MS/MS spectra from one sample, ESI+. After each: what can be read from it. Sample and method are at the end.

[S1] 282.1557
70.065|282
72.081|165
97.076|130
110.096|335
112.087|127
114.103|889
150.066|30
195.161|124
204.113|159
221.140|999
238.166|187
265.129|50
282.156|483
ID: Composition C12H20N5O3+; not identified further. Confidence 0.99. Observed at 5.1 min.
Peak formulas, by exact mass: 282.156: C12H20N5O3+ (precursor) | 265.129: C12H17N4O3+ (NH3 lost) | 238.166: C11H20N5O+ (CO2 lost) | 204.113: C11H14N3O+ (CH6N2O2 lost) | 195.161: C10H19N4+ (C2HNO3 lost) | 114.103: C5H12N3+ (C7H8N2O3 lost) | 112.087: C5H10N3+ (C7H10N2O3 lost) | 110.096: C7H12N+ (C5H8N4O3 lost) | 97.076: C5H9N2+ (C7H11N3O3 lost) | 72.081: C4H10N+ | 70.065: C4H8N+
Candidates for C12H19N5O3 [M+H]+, with the chance of each: 13% N=C(N)NCCCCNC(=O)C1=NC(C(=O)O)CC=C1 (in silico) | 87% not listed

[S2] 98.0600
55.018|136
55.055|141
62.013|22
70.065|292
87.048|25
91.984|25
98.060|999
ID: Composition C5H8NO+; not identified further. Confidence 1.00. Observed at 5.3 min.
Peak formulas, by exact mass: 98.060: C5H8NO+ (precursor) | 70.065: C4H8N+ (CO lost) | 55.055: C4H7+ (HNCO lost) | 55.018: C3H3O+ (C2H5N lost)

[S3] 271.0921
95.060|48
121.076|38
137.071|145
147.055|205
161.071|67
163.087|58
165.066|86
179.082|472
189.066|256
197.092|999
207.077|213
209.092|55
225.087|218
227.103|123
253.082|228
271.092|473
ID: Ion C11H15N2O6+, likely [M+H]+ of C11H14N2O6; structure open. Confidence 0.88. Observed at 5.0 min.
Peak formulas, by exact mass: 271.092: C11H15N2O6+ (precursor) | 253.082: C11H13N2O5+ (H2O lost) | 227.103: C10H15N2O4+ (CO2 lost) | 225.087: C10H13N2O4+ (CH2O2 lost) | 209.092: C10H13N2O3+ (CH2O3 lost) | 207.077: C10H11N2O3+ (CH2O2 + H2O lost) | 197.092: C9H13N2O3+ (C2H2O3 lost) | 189.066: C10H9N2O2+ (CH6O4 lost) | 179.082: C9H11N2O2+ (C2H4O4 lost) | 165.066: C8H9N2O2+ (C3H6O4 lost) | 163.087: C9H11N2O+ (C2H4O5 lost) | 161.071: C9H9N2O+ (C2H6O5 lost) | 147.055: C8H7N2O+ (C3H8O5 lost) | 137.071: C7H9N2O+ (C4H6O5 lost) | 95.060: C5H7N2+ (C6H8O6 lost)

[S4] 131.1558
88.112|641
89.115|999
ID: No annotation. Observed at 5.3 min.

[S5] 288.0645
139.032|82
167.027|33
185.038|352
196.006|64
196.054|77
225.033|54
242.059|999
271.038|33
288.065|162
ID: Ion C10H14N3O5S+, likely [M+H]+ of C10H13N3O5S; structure open. Confidence 0.98. Observed at 5.1 min.
Peak formulas, by exact mass: 288.065: C10H14N3O5S+ (precursor) | 242.059: C9H12N3O3S+ (CH2O2 lost) | 225.033: C9H9N2O3S+ (CH5NO2 lost) | 196.054: C8H10N3OS+ (C2H4O4 lost) | 196.006: C8H6NO3S+ (C2H8N2O2 lost) | 185.038: C7H9N2O2S+ (C3H5NO3 lost) | 139.032: C6H7N2S+ (C4H7NO5 lost)
Candidates for C10H13N3O5S [M+H]+, with the chance of each: 34% NC(CCc1nc(C(=O)NCC(=O)O)cs1)C(=O)O | 66% not listed

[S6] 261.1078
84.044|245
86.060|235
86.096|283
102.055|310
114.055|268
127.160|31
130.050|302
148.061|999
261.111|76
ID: Ion C10H17N2O6+, likely [M+H]+ of C10H16N2O6; structure open. Class: Carboxylic acids and derivatives. Confidence 0.99. Observed at 5.2 min.
Peak formulas, by exact mass: 261.111: C10H17N2O6+ (precursor) | 148.061: C5H10NO4+ (C5H7NO2 lost) | 130.050: C5H8NO3+ (C5H9NO3 lost) | 114.055: C5H8NO2+ (C5H9NO4 lost) | 102.055: C4H8NO2+ (C6H9NO4 lost) | 86.096: C5H12N+ (C5H5NO6 lost) | 86.060: C4H8NO+ (C6H9NO5 lost) | 84.044: C4H6NO+ (C6H11NO5 lost)
Candidates for C10H16N2O6 [M+H]+, with the chance of each: 20% 2-[[(2S)-2-acetamidopropanoyl]amino]pentanedioic acid, CC(=O)NC(C)C(=O)NC(CCC(=O)O)C(=O)O (in silico) | 80% not listed

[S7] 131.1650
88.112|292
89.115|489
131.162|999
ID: No annotation. Observed at 5.3 min.

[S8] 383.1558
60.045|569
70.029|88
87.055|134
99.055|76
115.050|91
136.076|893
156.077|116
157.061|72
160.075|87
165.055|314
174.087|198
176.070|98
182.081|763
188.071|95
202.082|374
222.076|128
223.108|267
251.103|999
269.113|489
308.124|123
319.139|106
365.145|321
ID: Ion C16H23N4O7+, likely [M+H]+ of C16H22N4O7; structure open. Confidence 1.00. Observed at 5.5 min.
Peak formulas, by exact mass: 365.145: C16H21N4O6+ (H2O lost) | 319.139: C15H19N4O4+ (CH2O2 + H2O lost) | 308.124: C14H18N3O5+ (C2H5NO2 lost) | 269.113: C12H17N2O5+ (C4H6N2O2 lost) | 251.103: C12H15N2O4+ (C4H8N2O3 lost) | 223.108: C11H15N2O3+ (C5H8N2O4 lost) | 222.076: C11H12NO4+ (C5H11N3O3 lost) | 202.082: C7H12N3O4+ (C9H11NO3 lost) | 188.071: C11H10NO2+ (C5H13N3O5 lost) | 182.081: C9H12NO3+ | 176.070: C10H10NO2+ | 174.087: C6H12N3O3+ | 165.055: C9H9O3+ | 160.075: C10H10NO+ | 157.061: C6H9N2O3+ | 156.077: C6H10N3O2+ | 136.076: C8H10NO+ | 115.050: C4H7N2O2+ | 99.055: C4H7N2O+ | 87.055: C3H7N2O+ | 70.029: C3H4NO+ | 60.045: C2H6NO+
Candidates for C16H22N4O7 [M+H]+, with the chance of each: 22% NCC(=O)NCC(=O)NC(CO)C(=O)NC(Cc1ccc(O)cc1)C(=O)O (in silico) | 78% not listed

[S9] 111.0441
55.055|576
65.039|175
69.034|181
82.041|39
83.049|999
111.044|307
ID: Composition C6H7O2+; not identified further. Confidence 1.00. Observed at 5.6 min.
Peak formulas, by exact mass: 111.044: C6H7O2+ (precursor) | 83.049: C5H7O+ (CO lost) | 69.034: C4H5O+ (C2H2O lost) | 65.039: C5H5+ (CH2O2 lost) | 55.055: C4H7+ (C2O2 lost)

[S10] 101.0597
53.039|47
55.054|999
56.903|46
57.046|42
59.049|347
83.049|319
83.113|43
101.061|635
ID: Ion C5H9O2+, likely [M+H]+ of C5H8O2; structure open. Confidence 0.96. Observed at 5.3 min.
Peak formulas, by exact mass: 83.049: C5H7O+ (H2O lost) | 59.049: C3H7O+ (C2H2O lost) | 55.054: C4H7+ (CH2O2 lost) | 53.039: C4H5+ (CH4O2 lost)
Candidates for C5H8O2 [M+H]+, with the chance of each: 27% 5-valerolactone, O=C1CCCCO1 | 9% pent-2-enoic acid, CCC=CC(=O)O | 5% 4-ethyloxetan-2-one, CCC1CC(=O)O1 | 59% not listed

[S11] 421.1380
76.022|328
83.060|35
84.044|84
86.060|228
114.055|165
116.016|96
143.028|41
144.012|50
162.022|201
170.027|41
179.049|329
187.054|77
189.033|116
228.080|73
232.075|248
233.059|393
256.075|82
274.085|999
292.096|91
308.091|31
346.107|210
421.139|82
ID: Ion C15H25N4O8S+, likely [M+H]+ of C15H24N4O8S; structure open. Class: Carboxylic acids and derivatives. Confidence 0.97. Observed at 5.3 min.
Peak formulas, by exact mass: 421.139: C15H25N4O8S+ (precursor) | 346.107: C13H20N3O6S+ (C2H5NO2 lost) | 292.096: C10H18N3O5S+ (C5H7NO3 lost) | 274.085: C10H16N3O4S+ (C5H9NO4 lost) | 256.075: C10H14N3O3S+ (C5H11NO5 lost) | 233.059: C8H13N2O4S+ (C7H12N2O4 lost) | 232.075: C8H14N3O3S+ (C7H11NO5 lost) | 228.080: C9H14N3O2S+ (C6H11NO6 lost) | 170.027: C7H8NO2S+ | 162.022: C5H8NO3S+ | 144.012: C5H6NO2S+ | 143.028: C5H7N2OS+ | 116.016: C4H6NOS+ | 114.055: C5H8NO2+ | 86.060: C4H8NO+ | 84.044: C4H6NO+ | 76.022: C2H6NS+

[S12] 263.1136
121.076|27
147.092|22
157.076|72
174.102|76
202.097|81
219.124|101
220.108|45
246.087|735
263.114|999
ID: Ion C12H15N4O3+, likely [M+H]+ of C12H14N4O3; structure open. Confidence 0.92. Observed at 4.9 min.
Peak formulas, by exact mass: 263.114: C12H15N4O3+ (precursor) | 246.087: C12H12N3O3+ (NH3 lost) | 220.108: C11H14N3O2+ (HNCO lost) | 219.124: C11H15N4O+ (CO2 lost) | 202.097: C11H12N3O+ (CH3NO2 lost) | 174.102: C10H12N3+ (C2H3NO3 lost) | 157.076: C10H9N2+ (C2H6N2O3 lost)

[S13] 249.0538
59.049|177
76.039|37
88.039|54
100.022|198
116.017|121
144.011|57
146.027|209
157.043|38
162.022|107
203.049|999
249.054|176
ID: Ion C8H13N2O5S+, likely [M+H]+ of C8H12N2O5S; structure open. Class: Carboxylic acids and derivatives. Confidence 0.98. Observed at 5.2 min.
Peak formulas, by exact mass: 249.054: C8H13N2O5S+ (precursor) | 203.049: C7H11N2O3S+ (CH2O2 lost) | 162.022: C5H8NO3S+ (C3H5NO2 lost) | 146.027: C5H8NO2S+ (C3H5NO3 lost) | 144.011: C5H6NO2S+ (C3H7NO3 lost) | 116.017: C4H6NOS+ (C4H7NO4 lost) | 100.022: C4H6NS+ (C4H7NO5 lost) | 88.039: C3H6NO2+ (C5H7NO3S lost) | 59.049: C3H7O+ (C5H6N2O4S lost)
Candidates for C8H12N2O5S [M+H]+, with the chance of each: 17% CC1(C(=O)O)NC(C(=O)NCC(=O)O)CS1 (in silico) | 3% O=C(O)CNC(=O)C1CSCC(C(=O)O)N1 (in silico) | 80% not listed

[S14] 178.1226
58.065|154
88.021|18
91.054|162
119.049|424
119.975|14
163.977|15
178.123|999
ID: Composition C11H16NO+; not identified further. Confidence 1.00. Observed at 4.9 min.
Peak formulas, by exact mass: 178.123: C11H16NO+ (precursor) | 119.049: C8H7O+ (C3H9N lost) | 91.054: C7H7+ (C4H9NO lost) | 58.065: C3H8N+ (C8H8O lost)
Candidates for C11H16NO [M]+, with the chance of each: 34% (3-formylphenyl)methyl-trimethylazanium, C[N+](C)(C)Cc1cccc(C=O)c1 | 27% (2-formylphenyl)methyl-trimethylazanium, C[N+](C)(C)Cc1ccccc1C=O | 16% trimethyl(phenacyl)azanium, C[N+](C)(C)CC(=O)c1ccccc1 | 4% (4-formylphenyl)methyl-trimethylazanium, C[N+](C)(C)Cc1ccc(C=O)cc1 | 19% not listed

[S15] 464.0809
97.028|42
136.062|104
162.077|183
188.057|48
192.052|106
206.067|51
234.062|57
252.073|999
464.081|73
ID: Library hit: 2-[[9-[(2S,3S,4R,5R)-3,4-dihydroxy-5-(phosphonooxymethyl)oxolan-2-yl]purin-6-yl]amino]butanedioic acid; C14H18N5O11P; [M+H]+; O=C(O)CC(Nc1ncnc2c1ncn2C1OC(COP(=O)(O)O)C(O)C1O)C(=O)O. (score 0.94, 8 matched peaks). Observed at 5.4 min.
Peak formulas, by exact mass: 464.081: C14H19N5O11P+ (precursor) | 252.073: C9H10N5O4+ | 234.062: C9H8N5O3+ | 206.067: C8H8N5O2+ | 192.052: C7H6N5O2+ | 188.057: C8H6N5O+ | 162.077: C7H8N5+ | 136.062: C5H6N5+ protonated adenine | 97.028: C5H5O2+

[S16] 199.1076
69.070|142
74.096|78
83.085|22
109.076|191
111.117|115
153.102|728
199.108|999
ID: Ion C9H15N2O3+, likely [M+H]+ of C9H14N2O3; structure open. Confidence 0.93. Observed at 5.0 min.
Peak formulas, by exact mass: 199.108: C9H15N2O3+ (precursor) | 153.102: C8H13N2O+ (CH2O2 lost) | 111.117: C8H15+ (CN2O3 lost) | 109.076: C6H9N2+ (C3H6O3 lost) | 74.096: C4H12N+ (C5H3NO3 lost) | 69.070: C5H9+ (C4H6N2O3 lost)

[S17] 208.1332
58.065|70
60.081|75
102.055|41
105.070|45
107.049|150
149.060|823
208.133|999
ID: Composition C12H18NO2+; not identified further. Confidence 1.00. Observed at 5.4 min.
Peak formulas, by exact mass: 208.133: C12H18NO2+ (precursor) | 149.060: C9H9O2+ (C3H9N lost) | 107.049: C7H7O+ (C5H11NO lost) | 105.070: C8H9+ (C4H9NO2 lost) | 102.055: C4H8NO2+ (C8H10 lost) | 60.081: C3H10N+ (C9H8O2 lost) | 58.065: C3H8N+ (C9H10O2 lost)

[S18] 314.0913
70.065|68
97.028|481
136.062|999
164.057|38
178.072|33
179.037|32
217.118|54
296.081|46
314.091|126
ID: Tentative: 5'-Deoxy-5'-(methylsulfinyl)adenosine (C11H15N5O4S, [M+H]+), CS(=O)CC1OC(n2cnc3c(N)ncnc32)C(O)C1O, or a close isomer. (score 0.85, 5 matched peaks). Observed at 5.0 min.
Peak formulas, by exact mass: 314.091: C11H16N5O4S+ (precursor) | 178.072: C7H8N5O+ (C4H8O3S lost) | 164.057: C6H6N5O+ (C5H10O3S lost) | 136.062: C5H6N5+ (C6H10O4S lost) | 97.028: C5H5O2+ | 70.065: C4H8N+

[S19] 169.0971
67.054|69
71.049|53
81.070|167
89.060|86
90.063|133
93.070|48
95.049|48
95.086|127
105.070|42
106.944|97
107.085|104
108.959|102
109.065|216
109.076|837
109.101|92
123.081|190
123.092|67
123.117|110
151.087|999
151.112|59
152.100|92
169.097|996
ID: Ion C8H13N2O2+, likely [M+H]+ of C8H12N2O2; structure open. Confidence 0.97. Observed at 5.2 min.
Peak formulas, by exact mass: 169.097: C8H13N2O2+ (precursor) | 151.087: C8H11N2O+ (H2O lost) | 123.092: C7H11N2+ (CH2O2 lost) | 109.076: C6H9N2+ (C2H4O2 lost) | 109.065: C7H9O+ (CH4N2O lost) | 95.086: C7H11+ (CH2N2O2 lost) | 95.049: C6H7O+ (C2H6N2O lost) | 93.070: C7H9+ (CH4N2O2 lost) | 81.070: C6H9+ (C2H4N2O2 lost) | 71.049: C4H7O+ (C4H6N2O lost) | 67.054: C5H7+ (C3H6N2O2 lost)

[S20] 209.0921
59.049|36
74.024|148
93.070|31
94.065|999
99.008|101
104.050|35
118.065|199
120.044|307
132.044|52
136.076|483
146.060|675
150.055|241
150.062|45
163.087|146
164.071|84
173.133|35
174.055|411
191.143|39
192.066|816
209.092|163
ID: [M+H]+ of Kynurenine (C10H12N2O3); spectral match. Nc1ccccc1C(=O)CC(N)C(=O)O Isomers are not excluded. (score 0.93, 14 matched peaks). Observed at 5.5 min.
Peak formulas, by exact mass: 209.092: C10H13N2O3+ (precursor) | 192.066: C10H10NO3+ (NH3 lost) | 174.055: C10H8NO2+ (H2O + NH3 lost) | 164.071: C9H10NO2+ (CH3NO lost) | 163.087: C9H11N2O+ (CH2O2 lost) | 150.055: C8H8NO2+ (C2H5NO lost) | 146.060: C9H8NO+ (CH5NO2 lost) | 136.076: C8H10NO+ (C2H3NO2 lost) | 132.044: C8H6NO+ (C2H7NO2 lost) | 120.044: C7H6NO+ (C3H7NO2 lost) | 118.065: C8H8N+ (C2H5NO3 lost) | 104.050: C7H6N+ (C3H7NO3 lost) | 99.008: C4H3O3+ (C6H10N2 lost) | 94.065: C6H8N+ (C4H5NO3 lost) | 74.024: C2H4NO2+ (C8H9NO lost)

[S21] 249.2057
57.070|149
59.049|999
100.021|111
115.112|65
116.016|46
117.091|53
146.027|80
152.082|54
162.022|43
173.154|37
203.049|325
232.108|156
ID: Ion C13H29O4+, likely [M+H]+ of C13H28O4; structure open. Confidence 0.99. Observed at 4.9 min.
Peak formulas, by exact mass: 117.091: C6H13O2+ (C7H16O2 lost) | 115.112: C7H15O+ (C6H14O3 lost) | 59.049: C3H7O+ (C10H22O3 lost) | 57.070: C4H9+ (C9H20O4 lost)
Candidates for C13H28O4 [M+H]+, with the chance of each: 5% 3-[3-(3-butoxypropoxy)propoxy]propan-1-ol, CCCCOCCCOCCCOCCCO | 4% Tripropylene glycol butyl ether, CCCCOC(CC)OC(C)COC(O)CC | 3% Tri(propylene glycol) butyl ether, CCCCOCC(C)OCC(C)OCC(C)O | 88% not listed

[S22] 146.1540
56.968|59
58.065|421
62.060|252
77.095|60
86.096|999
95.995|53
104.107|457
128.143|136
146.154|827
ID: Ion C8H20NO+, likely [M+H]+ of C8H19NO; structure open. Class: Organonitrogen compounds. Confidence 0.87. Observed at 5.5 min.
Peak formulas, by exact mass: 146.154: C8H20NO+ (precursor) | 128.143: C8H18N+ (H2O lost) | 104.107: C5H14NO+ (C3H6 lost) | 86.096: C5H12N+ (C3H8O lost) | 62.060: C2H8NO+ (C6H12 lost) | 58.065: C3H8N+ (C5H12O lost)
Candidates for C8H19NO [M+H]+, with the chance of each: 31% N-ethyl-N-propylpropan-1-amine oxide, CCC[N+]([O-])(CC)CCC | 6% CCCC[N+](C)([O-])CCC (in silico) | 63% not listed

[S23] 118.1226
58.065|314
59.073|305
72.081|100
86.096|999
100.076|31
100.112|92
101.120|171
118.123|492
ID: Composition C6H16NO+; not identified further. Confidence 1.00. Observed at 4.9 min.
Peak formulas, by exact mass: 118.123: C6H16NO+ (precursor) | 100.112: C6H14N+ (H2O lost) | 86.096: C5H12N+ (CH4O lost) | 72.081: C4H10N+ (C2H6O lost) | 58.065: C3H8N+ (C3H8O lost)

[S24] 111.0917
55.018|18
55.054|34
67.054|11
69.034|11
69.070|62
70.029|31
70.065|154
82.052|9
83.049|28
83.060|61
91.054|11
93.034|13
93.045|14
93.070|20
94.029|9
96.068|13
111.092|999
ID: Composition C6H11N2+; not identified further. Confidence 1.00. Observed at 5.3 min.
Peak formulas, by exact mass: 111.092: C6H11N2+ (precursor) | 83.060: C4H7N2+ (C2H4 lost) | 70.065: C4H8N+ (C2H3N lost) | 69.070: C5H9+ (CH2N2 lost) | 67.054: C5H7+ (CH4N2 lost) | 55.054: C4H7+ (C2H4N2 lost)

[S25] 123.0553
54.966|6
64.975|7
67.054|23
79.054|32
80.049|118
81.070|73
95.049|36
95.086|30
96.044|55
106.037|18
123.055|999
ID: Ion C6H7N2O+, likely [M+H]+ of C6H6N2O; structure open. Confidence 0.96. Observed at 5.5 min.
Peak formulas, by exact mass: 123.055: C6H7N2O+ (precursor) | 96.044: C5H6NO+ (HCN lost) | 80.049: C5H6N+ (HNCO lost) | 67.054: C5H7+ (CN2O lost)
Candidates for C6H6N2O [M+H]+, with the chance of each: 39% Nicotinamide, NC(=O)c1cccnc1 | 61% not listed

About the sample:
Mass spectrometer: Q Exactive HF
Run type: pooled QC
Method: reverse phase, positive mode, data dependent acquisition, Q Exactive HF
Title: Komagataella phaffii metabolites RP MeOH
Tags: yeast, RP, metabolites
